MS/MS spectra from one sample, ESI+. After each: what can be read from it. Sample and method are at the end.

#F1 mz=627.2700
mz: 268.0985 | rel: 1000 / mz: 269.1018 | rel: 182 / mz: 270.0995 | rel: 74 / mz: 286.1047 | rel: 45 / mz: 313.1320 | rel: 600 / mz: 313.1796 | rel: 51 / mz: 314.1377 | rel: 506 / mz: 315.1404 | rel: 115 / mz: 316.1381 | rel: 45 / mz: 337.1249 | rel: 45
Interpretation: Ion formula C36H39N2O8+; adduct and structure open. Class: Coumarins and derivatives. It comes off at 361 s.
Peaks: 316.1381 = C14H22NO7+ | 314.1377 = C18H20NO4+ | 313.1796 = C20H25O3+ | 313.1320 = C21H17N2O+ | 268.0985 = C19H12N2+•

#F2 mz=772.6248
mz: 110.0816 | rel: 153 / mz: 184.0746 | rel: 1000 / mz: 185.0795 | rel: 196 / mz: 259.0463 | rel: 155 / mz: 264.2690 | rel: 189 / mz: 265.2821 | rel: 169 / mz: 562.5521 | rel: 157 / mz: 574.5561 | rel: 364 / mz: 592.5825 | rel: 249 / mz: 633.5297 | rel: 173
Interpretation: [M+H]+ of PC O-36:2, C44H86NO7P (rule-based lipid annotation). It comes off at 578 s.
Peaks: 592.5825 = C42H74N+ | 574.5561 = C38H72NO2+ | 264.2690 = C18H34N+

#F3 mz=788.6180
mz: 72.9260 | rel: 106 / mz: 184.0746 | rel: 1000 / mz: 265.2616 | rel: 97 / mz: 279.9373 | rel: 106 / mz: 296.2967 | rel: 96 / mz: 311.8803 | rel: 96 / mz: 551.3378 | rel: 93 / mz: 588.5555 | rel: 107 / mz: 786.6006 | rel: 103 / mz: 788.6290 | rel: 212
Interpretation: PC 36:1, C44H86NO8P, [M+H]+; phosphatidylcholine by its class-specific fragments. It comes off at 703 s.
Peaks: 588.5555 = C35H74NO5+

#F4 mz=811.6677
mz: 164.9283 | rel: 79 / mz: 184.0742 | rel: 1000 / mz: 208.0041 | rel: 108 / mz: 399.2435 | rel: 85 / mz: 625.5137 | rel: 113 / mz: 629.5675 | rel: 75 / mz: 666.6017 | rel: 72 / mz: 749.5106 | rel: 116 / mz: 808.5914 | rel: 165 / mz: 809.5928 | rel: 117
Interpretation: [M+H]+ of SM 42:3;O2, C47H91N2O6P (rule-based lipid annotation). Only the total of carbons and double bonds is known. It comes off at 511 s.
Peaks: 629.5675 = C45H73O+ | 184.0742 = C5H15NO4P+

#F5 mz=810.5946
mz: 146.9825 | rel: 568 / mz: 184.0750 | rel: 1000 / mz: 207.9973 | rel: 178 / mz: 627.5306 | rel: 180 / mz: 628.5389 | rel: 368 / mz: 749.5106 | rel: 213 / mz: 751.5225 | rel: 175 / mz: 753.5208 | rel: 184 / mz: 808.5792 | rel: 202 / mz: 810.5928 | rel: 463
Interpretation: Ion formula C44H86NNaO8P+; adduct and structure open. Class: Glycerophospholipids. Another ion of the same compound would help confirm this. It comes off at 790 s.
Peaks: 810.5928 = C44H86NNaO8P+ (precursor) | 751.5225 = C41H77NaO8P+ (C3H9N lost) | 628.5389 = C35H76NNaO4P+ | 627.5306 = C39H72NaO4+ | 207.9973 = C3H8NNaO6P+ | 184.0750 = C12H10NO+ | 146.9825 = C2H5NaO4P+

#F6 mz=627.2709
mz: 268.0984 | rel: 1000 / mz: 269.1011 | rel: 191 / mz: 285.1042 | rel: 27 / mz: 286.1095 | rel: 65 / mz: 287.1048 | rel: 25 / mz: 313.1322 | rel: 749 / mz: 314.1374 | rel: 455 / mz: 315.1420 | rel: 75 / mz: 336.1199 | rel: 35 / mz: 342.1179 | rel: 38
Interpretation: Ion formula C36H39N2O8+; adduct and structure open. Class: Coumarins and derivatives. It comes off at 360 s.
Peaks: 314.1374 = C18H20NO4+ | 313.1322 = C21H17N2O+ | 268.0984 = C19H12N2+•
Possible structures for C18H19NO4 [2M+H]+ (probability): Coumarin 314, CCOC(=O)c1cc2cc3c4c(c2oc1=O)CCCN4CCC3, p=0.30 | something else, p=0.70

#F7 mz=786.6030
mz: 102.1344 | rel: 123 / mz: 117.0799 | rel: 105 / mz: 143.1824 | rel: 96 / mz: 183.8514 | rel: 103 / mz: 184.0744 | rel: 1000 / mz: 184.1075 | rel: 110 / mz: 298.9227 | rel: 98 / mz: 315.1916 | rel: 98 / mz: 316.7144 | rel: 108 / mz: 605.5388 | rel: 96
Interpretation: Fragments are those of a phosphatidylcholine. Mass fits PC 36:2, C44H84NO8P, as [M+H]+. It comes off at 382 s.

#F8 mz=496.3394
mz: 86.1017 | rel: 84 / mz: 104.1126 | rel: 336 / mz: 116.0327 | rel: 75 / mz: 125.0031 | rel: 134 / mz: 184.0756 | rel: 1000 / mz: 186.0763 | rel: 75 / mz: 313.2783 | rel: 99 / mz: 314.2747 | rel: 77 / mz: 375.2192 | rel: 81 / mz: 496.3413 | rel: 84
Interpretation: Ion formula C24H51NO7P+; adduct and structure open. Class: Glycerophospholipids. It comes off at 408 s.
Peaks: 496.3413 = C24H51NO7P+ (precursor) | 186.0763 = C8H12NO4+ | 184.0756 = C12H10NO+

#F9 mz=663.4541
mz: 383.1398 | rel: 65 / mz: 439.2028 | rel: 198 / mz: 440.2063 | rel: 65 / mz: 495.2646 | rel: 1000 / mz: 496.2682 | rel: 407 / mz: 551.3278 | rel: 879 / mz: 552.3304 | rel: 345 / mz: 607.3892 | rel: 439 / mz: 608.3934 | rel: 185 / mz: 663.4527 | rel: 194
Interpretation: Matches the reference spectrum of Tris(2,4-di-tert-butylphenyl)phosphate. Formula C42H63O4P, ion [M+H]+, structure CC(C)(C)c1ccc(OP(=O)(Oc2ccc(C(C)(C)C)cc2C(C)(C)C)Oc2ccc(C(C)(C)C)cc2C(C)(C)C)c(C(C)(C)C)c1. (Organic phosphoric acids and derivatives). It comes off at 635 s.
Peaks: 663.4527 = C42H64O4P+ (precursor) | 607.3892 = C38H56O4P+ (C4H8 lost) | 551.3278 = C34H48O4P+ | 495.2646 = C30H40O4P+ | 439.2028 = C26H32O4P+ | 383.1398 = C22H24O4P+

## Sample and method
Acquired on: maXis
Preparation in this study: Frozen duodenum extracted with methanol-water (7:3); reverse-phase C18 LC-MS on a Bruker maXis impact HD, electrospray positive mode.
Study design: Untargeted metabolomics of duodenum tissue from germ-free and specific-pathogen-free mice to see how the gut microbiota shapes the small-intestine metabolome, including bile acids. Several animals per group, with QC mixes and blanks.
Sample: run type: pooled QC; method: C18 reverse phase, ESI positive, maXis impact HD
Data set: GF vs. SPF Mouse Duodenum
